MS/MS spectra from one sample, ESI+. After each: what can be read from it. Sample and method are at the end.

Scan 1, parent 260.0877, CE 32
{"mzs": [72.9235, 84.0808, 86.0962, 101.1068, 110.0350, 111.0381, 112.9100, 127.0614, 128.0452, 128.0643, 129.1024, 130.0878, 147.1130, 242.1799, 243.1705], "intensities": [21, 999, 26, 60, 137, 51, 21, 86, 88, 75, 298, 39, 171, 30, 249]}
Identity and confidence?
C9H14N3O6+; most likely C9H13N3O6 as [M+H]+. No structure assigned. (p = 0.99). Elutes at 92 s.
Peak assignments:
84.0808 = C5H10N+
110.0350 = C4H4N3O+
128.0452 = C4H6N3O2+
129.1024 = C6H13N2O+
Chance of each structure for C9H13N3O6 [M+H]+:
0.32 Nc1c(C(=O)O)ncn1C1OC(CO)C(O)C1O
0.68 something else

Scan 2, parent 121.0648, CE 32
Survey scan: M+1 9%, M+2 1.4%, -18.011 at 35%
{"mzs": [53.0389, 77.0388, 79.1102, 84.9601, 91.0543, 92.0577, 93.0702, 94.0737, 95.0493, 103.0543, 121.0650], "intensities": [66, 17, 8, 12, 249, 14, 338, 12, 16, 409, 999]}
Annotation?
Composition C8H9O+; not identified further. Possibly formed in the source. (p = 1.00). Elutes at 95 s.
Peak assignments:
53.0389 = C4H5+
77.0388 = C6H5+
91.0543 = C7H7+
93.0702 = C7H9+
103.0543 = C8H7+
121.0650 = C8H9O+ precursor

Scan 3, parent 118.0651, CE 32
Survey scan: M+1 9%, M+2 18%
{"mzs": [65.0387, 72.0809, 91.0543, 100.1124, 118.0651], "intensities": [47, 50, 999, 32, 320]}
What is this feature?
Composition C8H8N+; not identified further. Class: Indoles and derivatives. (p = 1.00). Elutes at 95 s.
Peak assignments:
65.0387 = C5H5+
91.0543 = C7H7+
118.0651 = C8H8N+ precursor

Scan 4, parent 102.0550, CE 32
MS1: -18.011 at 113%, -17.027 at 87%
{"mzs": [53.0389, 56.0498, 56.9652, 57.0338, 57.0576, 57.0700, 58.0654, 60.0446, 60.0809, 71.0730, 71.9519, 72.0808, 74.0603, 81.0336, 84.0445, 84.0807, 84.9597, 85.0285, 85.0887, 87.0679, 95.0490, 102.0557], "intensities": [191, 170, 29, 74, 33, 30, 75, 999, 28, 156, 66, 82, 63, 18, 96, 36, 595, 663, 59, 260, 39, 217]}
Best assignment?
Composition C4H8NO2+; not identified further. Possibly formed in the source. (p = 1.00). Elutes at 96 s.
Peak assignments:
56.0498 = C3H6N+
57.0338 = C3H5O+
58.0654 = C3H8N+
60.0446 = C2H6NO+
74.0603 = C3H8NO+
84.0445 = C4H6NO+
85.0285 = C4H5O2+
102.0557 = C4H8NO2+ precursor

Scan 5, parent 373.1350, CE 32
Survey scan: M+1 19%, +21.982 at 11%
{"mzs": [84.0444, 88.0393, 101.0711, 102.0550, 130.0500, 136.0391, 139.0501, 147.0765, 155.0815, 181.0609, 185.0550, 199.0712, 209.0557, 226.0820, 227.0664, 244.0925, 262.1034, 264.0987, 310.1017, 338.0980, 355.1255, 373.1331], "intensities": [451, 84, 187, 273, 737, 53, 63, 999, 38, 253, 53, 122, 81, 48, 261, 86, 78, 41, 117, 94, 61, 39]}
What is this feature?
Composition C14H21N4O8+; not identified further. (p = 1.00). Elutes at 97 s.
Peak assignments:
84.0444 = C4H6NO+
88.0393 = C3H6NO2+
101.0711 = C4H9N2O+
102.0550 = C4H8NO2+
130.0500 = C5H8NO3+
136.0391 = C7H6NO2+
139.0501 = C6H7N2O2+
147.0765 = C5H11N2O3+
181.0609 = C8H9N2O3+
185.0550 = C7H9N2O4+
199.0712 = C8H11N2O4+
209.0557 = C9H9N2O4+
226.0820 = C9H12N3O4+
227.0664 = C9H11N2O5+
244.0925 = C9H14N3O5+
262.1034 = C9H16N3O6+
264.0987 = C12H14N3O4+
338.0980 = C14H16N3O7+
355.1255 = C14H19N4O7+
373.1331 = C14H21N4O8+ precursor

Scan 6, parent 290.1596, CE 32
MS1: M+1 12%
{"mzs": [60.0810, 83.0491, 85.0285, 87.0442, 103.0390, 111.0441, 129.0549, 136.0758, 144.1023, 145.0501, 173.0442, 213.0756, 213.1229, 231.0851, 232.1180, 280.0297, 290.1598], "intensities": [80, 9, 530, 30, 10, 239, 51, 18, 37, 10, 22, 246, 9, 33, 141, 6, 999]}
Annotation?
C13H24NO6+; most likely C13H23NO6 as [M+H]+. No structure assigned. Class: Fatty Acyls. (p = 0.93). Elutes at 98 s.
Peak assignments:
60.0810 = C3H10N+
85.0285 = C4H5O2+
87.0442 = C4H7O2+
111.0441 = C6H7O2+
129.0549 = C6H9O3+
144.1023 = C7H14NO2+
173.0442 = C7H9O5+
213.0756 = C10H13O5+
232.1180 = C10H18NO5+
290.1598 = C13H24NO6+ precursor

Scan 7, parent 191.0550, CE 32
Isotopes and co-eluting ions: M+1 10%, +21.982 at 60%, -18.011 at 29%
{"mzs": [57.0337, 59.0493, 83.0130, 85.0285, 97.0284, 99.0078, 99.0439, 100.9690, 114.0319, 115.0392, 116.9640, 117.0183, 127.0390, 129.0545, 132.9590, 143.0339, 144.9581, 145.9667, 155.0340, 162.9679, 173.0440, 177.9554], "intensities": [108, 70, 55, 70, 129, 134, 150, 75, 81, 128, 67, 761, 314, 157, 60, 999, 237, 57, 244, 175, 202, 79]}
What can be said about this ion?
Composition C7H11O6+; not identified further. (p = 1.00). Elutes at 100 s.
Peak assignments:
57.0337 = C3H5O+
59.0493 = C3H7O+
83.0130 = C4H3O2+
85.0285 = C4H5O2+
97.0284 = C5H5O2+
99.0078 = C4H3O3+
99.0439 = C5H7O2+
115.0392 = C5H7O3+
117.0183 = C4H5O4+
127.0390 = C6H7O3+
129.0545 = C6H9O3+
143.0339 = C6H7O4+
155.0340 = C7H7O4+
173.0440 = C7H9O5+

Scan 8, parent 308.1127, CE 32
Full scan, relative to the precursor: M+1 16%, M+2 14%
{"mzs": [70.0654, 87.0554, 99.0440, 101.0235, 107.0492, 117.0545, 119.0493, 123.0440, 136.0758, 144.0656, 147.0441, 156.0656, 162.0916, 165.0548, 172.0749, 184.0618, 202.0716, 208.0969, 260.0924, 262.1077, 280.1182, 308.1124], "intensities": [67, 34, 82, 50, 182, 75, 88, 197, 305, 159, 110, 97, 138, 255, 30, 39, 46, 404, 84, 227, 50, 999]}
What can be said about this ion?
Composition C15H18NO6+; not identified further. Class: Carboxylic acids and derivatives. (p = 0.98). Elutes at 101 s.
Peak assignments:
70.0654 = C4H8N+
99.0440 = C5H7O2+
101.0235 = C4H5O3+
107.0492 = C7H7O+
117.0545 = C5H9O3+
119.0493 = C8H7O+
123.0440 = C7H7O2+
136.0758 = C8H10NO+
144.0656 = C6H10NO3+
147.0441 = C9H7O2+
156.0656 = C7H10NO3+
162.0916 = C10H12NO+
165.0548 = C9H9O3+
172.0749 = C11H10NO+
202.0716 = C8H12NO5+
208.0969 = C11H14NO3+
260.0924 = C14H14NO4+
262.1077 = C14H16NO4+
280.1182 = C14H18NO5+
308.1124 = C15H18NO6+ precursor

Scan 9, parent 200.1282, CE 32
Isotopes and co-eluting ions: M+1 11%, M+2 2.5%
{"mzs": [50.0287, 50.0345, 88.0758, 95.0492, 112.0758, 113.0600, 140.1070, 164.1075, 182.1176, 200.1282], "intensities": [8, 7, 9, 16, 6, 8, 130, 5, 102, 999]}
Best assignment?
C10H18NO3+; most likely C10H17NO3 as [M+H]+. No structure assigned. (p = 0.85). Elutes at 102 s.
Peak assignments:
88.0758 = C4H10NO+
95.0492 = C6H7O+
112.0758 = C6H10NO+
113.0600 = C6H9O2+
140.1070 = C8H14NO+
164.1075 = C10H14NO+
182.1176 = C10H16NO2+
200.1282 = C10H18NO3+ precursor
Chance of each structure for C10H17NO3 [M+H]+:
0.15 O=C(O)CC1(O)CCN2CCCC2C1
0.85 something else

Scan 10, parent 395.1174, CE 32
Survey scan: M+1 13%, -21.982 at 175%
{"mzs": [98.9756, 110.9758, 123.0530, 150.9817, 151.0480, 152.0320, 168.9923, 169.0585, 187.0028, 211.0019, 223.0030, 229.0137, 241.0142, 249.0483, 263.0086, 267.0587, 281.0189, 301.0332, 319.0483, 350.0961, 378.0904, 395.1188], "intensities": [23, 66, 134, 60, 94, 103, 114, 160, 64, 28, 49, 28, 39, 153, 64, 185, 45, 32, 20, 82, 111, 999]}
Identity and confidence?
C14H20N4NaO8+; most likely C14H20N4O8 as [M+Na]+. No structure assigned. (p = 0.96). Elutes at 103 s.
Peak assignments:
123.0530 = C4H8N2NaO+
151.0480 = C5H8N2NaO2+
152.0320 = C5H7NNaO3+
169.0585 = C5H10N2NaO3+
249.0483 = C9H10N2NaO5+
267.0587 = C9H12N2NaO6+
350.0961 = C13H17N3NaO7+
378.0904 = C14H17N3NaO8+
395.1188 = C14H20N4NaO8+ precursor
Chance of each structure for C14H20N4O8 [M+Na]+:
0.13 NC(=O)CCC(NC(=O)C(CC(=O)O)NC(=O)C1CCC(=O)N1)C(=O)O (in silico)
0.87 something else

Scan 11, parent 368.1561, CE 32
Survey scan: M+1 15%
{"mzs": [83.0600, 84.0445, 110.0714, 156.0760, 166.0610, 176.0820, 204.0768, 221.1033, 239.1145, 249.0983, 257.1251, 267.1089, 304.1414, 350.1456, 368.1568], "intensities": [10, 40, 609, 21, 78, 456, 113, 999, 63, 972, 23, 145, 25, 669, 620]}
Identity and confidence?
Composition C15H22N5O6+; not identified further. Class: Polypeptides. (p = 1.00). Elutes at 104 s.
Peak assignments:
110.0714 = C5H8N3+
166.0610 = C7H8N3O2+
176.0820 = C9H10N3O+
204.0768 = C10H10N3O2+
221.1033 = C10H13N4O2+
239.1145 = C10H15N4O3+
249.0983 = C11H13N4O3+
267.1089 = C11H15N4O4+
350.1456 = C15H20N5O5+
368.1568 = C15H22N5O6+ precursor
Chance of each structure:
0.18 CC(O)C(NC(=O)C(Cc1cnc[nH]1)NC(=O)C(N)CCC(=O)O)C(=O)O as [M+H-H2O]+
0.03 O=C1CCC(C(=O)NC(Cc2cnc[nH]2)C(=O)NC(CCO)C(=O)O)N1 as [M+H]+ (in silico)
0.79 something else

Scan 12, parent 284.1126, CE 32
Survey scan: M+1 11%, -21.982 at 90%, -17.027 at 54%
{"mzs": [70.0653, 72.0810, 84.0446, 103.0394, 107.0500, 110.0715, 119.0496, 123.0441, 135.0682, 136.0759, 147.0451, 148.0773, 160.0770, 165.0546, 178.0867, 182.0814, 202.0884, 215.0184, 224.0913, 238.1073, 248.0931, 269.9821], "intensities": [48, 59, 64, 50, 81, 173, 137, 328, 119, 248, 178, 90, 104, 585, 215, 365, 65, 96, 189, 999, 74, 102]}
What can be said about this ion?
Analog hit: a known compound | O=C(O)C(CO)NC(Cc1ccc(O)cc1)C(=O)O | [M+H]+ | delta +14.0157 | +CH2. So [M+H]+ of C13H17NO6. Treat the relationship as a lead only. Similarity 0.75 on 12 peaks. Elutes at 104 s.
Peak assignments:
107.0500 = C7H7O+
119.0496 = C8H7O+
123.0441 = C7H7O2+
135.0682 = C8H9NO+•
136.0759 = C8H10NO+
147.0451 = C9H7O2+
165.0546 = C9H9O3+
178.0867 = C10H12NO2+
224.0913 = C11H14NO4+
238.1073 = C12H16NO4+

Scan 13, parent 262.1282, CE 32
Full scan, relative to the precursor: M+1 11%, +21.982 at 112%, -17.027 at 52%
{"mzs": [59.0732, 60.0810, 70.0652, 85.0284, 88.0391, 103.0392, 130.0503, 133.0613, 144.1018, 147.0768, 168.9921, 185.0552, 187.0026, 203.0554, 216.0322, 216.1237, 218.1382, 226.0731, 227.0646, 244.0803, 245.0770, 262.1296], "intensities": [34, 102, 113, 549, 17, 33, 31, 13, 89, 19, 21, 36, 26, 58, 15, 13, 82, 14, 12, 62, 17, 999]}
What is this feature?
CAR 4:1;O2, C11H19NO6, [M+H]+; acylcarnitine by its class-specific fragments. Elutes at 105 s.
Peak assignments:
60.0810 = C3H10N+
70.0652 = C4H8N+
85.0284 = C4H5O2+
103.0392 = C4H7O3+
130.0503 = C5H8NO3+
144.1018 = C7H14NO2+
203.0554 = C8H11O6+
218.1382 = C10H20NO4+
262.1296 = C11H20NO6+ precursor

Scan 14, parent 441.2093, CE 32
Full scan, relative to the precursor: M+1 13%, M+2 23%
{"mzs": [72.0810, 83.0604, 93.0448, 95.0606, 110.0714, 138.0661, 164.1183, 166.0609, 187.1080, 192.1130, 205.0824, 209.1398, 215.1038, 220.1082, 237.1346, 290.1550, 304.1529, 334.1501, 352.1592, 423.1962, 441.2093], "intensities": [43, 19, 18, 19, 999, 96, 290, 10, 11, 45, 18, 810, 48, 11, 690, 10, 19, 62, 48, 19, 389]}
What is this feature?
C18H29N6O7+; most likely C18H28N6O7 as [M+H]+. No structure assigned. Class: Polypeptides. (p = 1.00). Elutes at 105 s.
Peak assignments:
72.0810 = C4H10N+
110.0714 = C5H8N3+
138.0661 = C6H8N3O+
164.1183 = C9H14N3+
192.1130 = C10H14N3O+
209.1398 = C10H17N4O+
215.1038 = C10H11N6+
237.1346 = C11H17N4O2+
334.1501 = C15H20N5O4+
441.2093 = C18H29N6O7+ precursor
Chance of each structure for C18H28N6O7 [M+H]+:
0.21 CC(NC(=O)C(CC(=O)O)NC(=O)C(NC(=O)C(N)Cc1cnc[nH]1)C(C)C)C(=O)O (in silico)
0.79 something else

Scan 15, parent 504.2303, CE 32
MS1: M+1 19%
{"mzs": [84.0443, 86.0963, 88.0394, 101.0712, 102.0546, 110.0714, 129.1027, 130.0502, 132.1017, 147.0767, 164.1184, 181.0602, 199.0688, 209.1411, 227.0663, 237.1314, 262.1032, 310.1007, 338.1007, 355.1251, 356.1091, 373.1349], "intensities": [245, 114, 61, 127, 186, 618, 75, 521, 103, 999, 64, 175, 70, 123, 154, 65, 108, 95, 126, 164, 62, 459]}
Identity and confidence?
C20H34N5O10+; most likely C20H33N5O10 as [M+H]+. No structure assigned. (p = 0.91). Elutes at 106 s.
Peak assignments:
84.0443 = C4H6NO+
86.0963 = C5H12N+
88.0394 = C3H6NO2+
101.0712 = C4H9N2O+
102.0546 = C4H8NO2+
110.0714 = C5H8N3+
129.1027 = C6H13N2O+
130.0502 = C5H8NO3+
132.1017 = C6H14NO2+
147.0767 = C5H11N2O3+
164.1184 = C9H14N3+
181.0602 = C8H9N2O3+
209.1411 = C12H19NO2+•
227.0663 = C9H11N2O5+
262.1032 = C9H16N3O6+
338.1007 = C16H18O8+•
355.1251 = C14H19N4O7+
356.1091 = C14H18N3O8+
373.1349 = C14H21N4O8+

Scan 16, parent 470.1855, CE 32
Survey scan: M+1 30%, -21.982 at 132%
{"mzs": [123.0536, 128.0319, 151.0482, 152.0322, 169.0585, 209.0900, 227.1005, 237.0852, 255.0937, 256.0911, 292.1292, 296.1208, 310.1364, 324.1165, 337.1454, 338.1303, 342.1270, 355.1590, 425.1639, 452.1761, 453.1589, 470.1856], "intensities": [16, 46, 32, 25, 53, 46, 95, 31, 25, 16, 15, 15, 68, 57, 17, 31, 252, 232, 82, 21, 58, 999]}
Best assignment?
C17H29N5NaO9+; most likely C17H29N5O9 as [M+Na]+. No structure assigned. (p = 0.99). Elutes at 107 s.
Peak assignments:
123.0536 = C4H8N2NaO+
128.0319 = C3H7NNaO3+
151.0482 = C5H8N2NaO2+
152.0322 = C5H7NNaO3+
169.0585 = C5H10N2NaO3+
209.0900 = C8H14N2NaO3+
227.1005 = C8H16N2NaO4+
237.0852 = C9H14N2NaO4+
255.0937 = C6H15N4O7+
256.0911 = C8H15N3NaO5+
292.1292 = C14H18N3O4+
310.1364 = C9H20N5O7+
338.1303 = C10H20N5O8+
355.1590 = C13H24N4NaO6+
425.1639 = C16H26N4NaO8+
452.1761 = C17H27N5NaO8+
453.1589 = C17H26N4NaO9+
470.1856 = C17H29N5NaO9+ precursor
Chance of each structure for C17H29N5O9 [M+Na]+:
0.14 CC(C)C(NC(=O)C(N)CC(=O)O)C(=O)NC(CO)C(=O)NC(CCC(N)=O)C(=O)O (in silico)
0.86 something else

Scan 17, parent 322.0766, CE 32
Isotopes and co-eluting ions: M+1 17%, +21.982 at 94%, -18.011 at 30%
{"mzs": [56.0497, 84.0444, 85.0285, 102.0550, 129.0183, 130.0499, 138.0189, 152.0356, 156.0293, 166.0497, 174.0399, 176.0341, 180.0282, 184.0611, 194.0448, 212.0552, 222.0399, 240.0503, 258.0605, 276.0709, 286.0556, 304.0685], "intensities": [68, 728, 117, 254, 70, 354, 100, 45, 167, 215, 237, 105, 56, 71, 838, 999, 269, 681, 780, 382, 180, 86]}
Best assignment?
C11H16NO10+; most likely C11H15NO10 as [M+H]+. No structure assigned. Class: Carboxylic acids and derivatives. (p = 0.99). Elutes at 108 s.
Peak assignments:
56.0497 = C3H6N+
84.0444 = C4H6NO+
85.0285 = C4H5O2+
102.0550 = C4H8NO2+
129.0183 = C5H5O4+
130.0499 = C5H8NO3+
138.0189 = C6H4NO3+
156.0293 = C6H6NO4+
166.0497 = C8H8NO3+
174.0399 = C6H8NO5+
176.0341 = C9H6NO3+
184.0611 = C8H10NO4+
194.0448 = C9H8NO4+
212.0552 = C9H10NO5+
222.0399 = C10H8NO5+
240.0503 = C10H10NO6+
258.0605 = C10H12NO7+
276.0709 = C10H14NO8+
286.0556 = C11H12NO8+
Chance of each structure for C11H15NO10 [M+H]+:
0.37 O=C(O)CCC(NC(=O)CC(O)(CC(=O)O)C(=O)O)C(=O)O
0.11 O=C(O)CCC(NC(=O)C(O)(CC(=O)O)CC(=O)O)C(=O)O
0.06 NC(CCC(=O)O)C(=O)OC(CC(=O)O)(CC(=O)O)C(=O)O
0.46 something else

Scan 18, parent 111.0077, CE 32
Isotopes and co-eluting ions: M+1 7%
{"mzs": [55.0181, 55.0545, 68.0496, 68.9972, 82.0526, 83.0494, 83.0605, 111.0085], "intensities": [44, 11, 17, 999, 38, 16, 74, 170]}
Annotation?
Composition C5H3O3+; not identified further. (p = 0.96). Elutes at 111 s.
Peak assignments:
55.0181 = C3H3O+
68.9972 = C3HO2+
111.0085 = C5H3O3+ precursor

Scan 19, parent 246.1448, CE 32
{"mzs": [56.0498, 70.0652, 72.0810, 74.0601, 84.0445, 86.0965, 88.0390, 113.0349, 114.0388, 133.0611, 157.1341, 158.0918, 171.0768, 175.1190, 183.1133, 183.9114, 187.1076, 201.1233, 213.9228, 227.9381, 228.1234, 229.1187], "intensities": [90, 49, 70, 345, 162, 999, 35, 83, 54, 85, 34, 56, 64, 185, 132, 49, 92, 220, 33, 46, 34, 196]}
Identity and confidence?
C10H20N3O4+; most likely C10H19N3O4 as [M+H]+. No structure assigned. Class: Carboxylic acids and derivatives. (p = 0.99). Elutes at 112 s.
Peak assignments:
56.0498 = C3H6N+
70.0652 = C4H8N+
72.0810 = C4H10N+
74.0601 = C3H8NO+
84.0445 = C4H6NO+
86.0965 = C5H12N+
113.0349 = C4H5N2O2+
133.0611 = C4H9N2O3+
158.0918 = C6H12N3O2+
171.0768 = C7H11N2O3+
183.1133 = C9H15N2O2+
187.1076 = C8H15N2O3+
201.1233 = C9H17N2O3+
229.1187 = C10H17N2O4+

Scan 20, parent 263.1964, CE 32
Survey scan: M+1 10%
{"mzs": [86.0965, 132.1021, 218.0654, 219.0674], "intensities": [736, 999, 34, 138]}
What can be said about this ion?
Composition C12H27N2O4+; not identified further. Class: Carboxylic acids and derivatives. (p = 1.00). Elutes at 113 s.
Peak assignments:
86.0965 = C5H12N+
132.1021 = C6H14NO2+

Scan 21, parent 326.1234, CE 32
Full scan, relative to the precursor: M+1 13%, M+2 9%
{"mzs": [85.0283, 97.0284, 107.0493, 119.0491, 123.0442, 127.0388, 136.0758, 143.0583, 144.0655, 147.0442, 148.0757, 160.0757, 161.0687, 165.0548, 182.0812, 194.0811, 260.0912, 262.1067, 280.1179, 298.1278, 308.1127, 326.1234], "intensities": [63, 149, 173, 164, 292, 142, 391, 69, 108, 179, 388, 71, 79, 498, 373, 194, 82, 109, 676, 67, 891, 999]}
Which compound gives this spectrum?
Composition C15H20NO7+; not identified further. Class: Carboxylic acids and derivatives. (p = 1.00). Elutes at 113 s.
Peak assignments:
85.0283 = C4H5O2+
97.0284 = C5H5O2+
107.0493 = C7H7O+
119.0491 = C8H7O+
123.0442 = C7H7O2+
127.0388 = C6H7O3+
136.0758 = C8H10NO+
144.0655 = C6H10NO3+
147.0442 = C9H7O2+
148.0757 = C9H10NO+
160.0757 = C10H10NO+
165.0548 = C9H9O3+
182.0812 = C9H12NO3+
194.0811 = C10H12NO3+
260.0912 = C14H14NO4+
262.1067 = C14H16NO4+
280.1179 = C14H18NO5+
298.1278 = C14H20NO6+
308.1127 = C15H18NO6+
326.1234 = C15H20NO7+ precursor

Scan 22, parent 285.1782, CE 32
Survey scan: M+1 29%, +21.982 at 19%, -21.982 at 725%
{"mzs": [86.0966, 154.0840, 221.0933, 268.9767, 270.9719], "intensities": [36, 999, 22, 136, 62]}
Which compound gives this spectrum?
Composition C12H26N2NaO4+; not identified further. Class: Carboxylic acids and derivatives. (p = 0.98). Elutes at 117 s.
Peak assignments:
154.0840 = C6H13NNaO2+

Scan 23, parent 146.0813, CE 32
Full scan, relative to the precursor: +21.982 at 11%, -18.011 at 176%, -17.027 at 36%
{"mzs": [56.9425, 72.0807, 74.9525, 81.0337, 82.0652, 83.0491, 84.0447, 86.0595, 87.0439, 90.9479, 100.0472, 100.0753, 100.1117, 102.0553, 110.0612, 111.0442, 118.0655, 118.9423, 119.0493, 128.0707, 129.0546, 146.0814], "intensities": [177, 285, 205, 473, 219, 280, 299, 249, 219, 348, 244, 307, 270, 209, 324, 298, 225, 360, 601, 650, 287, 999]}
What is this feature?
Composition C6H12NO3+; not identified further. (p = 0.97). Elutes at 120 s.
Peak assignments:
72.0807 = C4H10N+
81.0337 = C5H5O+
82.0652 = C5H8N+
83.0491 = C5H7O+
84.0447 = C4H6NO+
86.0595 = C4H8NO+
87.0439 = C4H7O2+
100.0753 = C5H10NO+
102.0553 = C4H8NO2+
111.0442 = C6H7O2+
128.0707 = C6H10NO2+
129.0546 = C6H9O3+
146.0814 = C6H12NO3+ precursor

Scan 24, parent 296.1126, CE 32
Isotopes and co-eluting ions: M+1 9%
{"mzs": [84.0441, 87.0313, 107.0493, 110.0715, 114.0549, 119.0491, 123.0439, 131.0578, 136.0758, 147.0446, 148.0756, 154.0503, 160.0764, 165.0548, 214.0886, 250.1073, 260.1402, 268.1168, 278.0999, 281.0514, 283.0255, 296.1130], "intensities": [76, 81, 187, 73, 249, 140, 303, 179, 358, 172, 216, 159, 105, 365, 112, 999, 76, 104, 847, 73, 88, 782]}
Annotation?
Composition C14H18NO6+; not identified further. Class: Carboxylic acids and derivatives. (p = 0.99). Elutes at 121 s.
Peak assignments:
84.0441 = C4H6NO+
107.0493 = C7H7O+
114.0549 = C5H8NO2+
119.0491 = C8H7O+
123.0439 = C7H7O2+
136.0758 = C8H10NO+
147.0446 = C9H7O2+
148.0756 = C9H10NO+
154.0503 = C7H8NO3+
160.0764 = C10H10NO+
165.0548 = C9H9O3+
250.1073 = C13H16NO4+
296.1130 = C14H18NO6+ precursor

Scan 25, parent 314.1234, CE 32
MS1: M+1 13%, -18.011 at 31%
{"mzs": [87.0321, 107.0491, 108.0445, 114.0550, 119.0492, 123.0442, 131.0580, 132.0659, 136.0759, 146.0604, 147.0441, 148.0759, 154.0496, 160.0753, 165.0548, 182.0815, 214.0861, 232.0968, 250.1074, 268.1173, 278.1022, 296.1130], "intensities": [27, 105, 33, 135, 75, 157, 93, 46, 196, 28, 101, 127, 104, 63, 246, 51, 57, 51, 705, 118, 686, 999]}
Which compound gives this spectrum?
C14H20NO7+; most likely C14H19NO7 as [M+H]+. No structure assigned. Class: Carboxylic acids and derivatives. (p = 0.99). Elutes at 123 s.
Peak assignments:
107.0491 = C7H7O+
114.0550 = C5H8NO2+
119.0492 = C8H7O+
123.0442 = C7H7O2+
132.0659 = C5H10NO3+
136.0759 = C8H10NO+
147.0441 = C9H7O2+
148.0759 = C9H10NO+
154.0496 = C7H8NO3+
160.0753 = C10H10NO+
165.0548 = C9H9O3+
182.0815 = C9H12NO3+
214.0861 = C13H12NO2+
232.0968 = C13H14NO3+
250.1074 = C13H16NO4+
268.1173 = C13H18NO5+
278.1022 = C14H16NO5+
296.1130 = C14H18NO6+
Chance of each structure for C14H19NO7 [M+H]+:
0.13 O=C(O)C(Cc1ccc(O)cc1)NCC1(O)OCC(O)C1O (in silico)
0.06 O=C(O)C(Cc1ccc(O)cc1)NCC(=O)C(O)C(O)CO (in silico)
0.81 something else

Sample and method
Organism or sample type: Homo sapiens
Acquired on: Thermo Q Exactive HF-X Orbitrap
Preparation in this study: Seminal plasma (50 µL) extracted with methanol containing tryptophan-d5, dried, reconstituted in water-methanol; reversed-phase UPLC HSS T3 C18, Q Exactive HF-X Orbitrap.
Material: seminal plasma
Birth outcome: Not-live birth
Clinical group: normal semen quality
This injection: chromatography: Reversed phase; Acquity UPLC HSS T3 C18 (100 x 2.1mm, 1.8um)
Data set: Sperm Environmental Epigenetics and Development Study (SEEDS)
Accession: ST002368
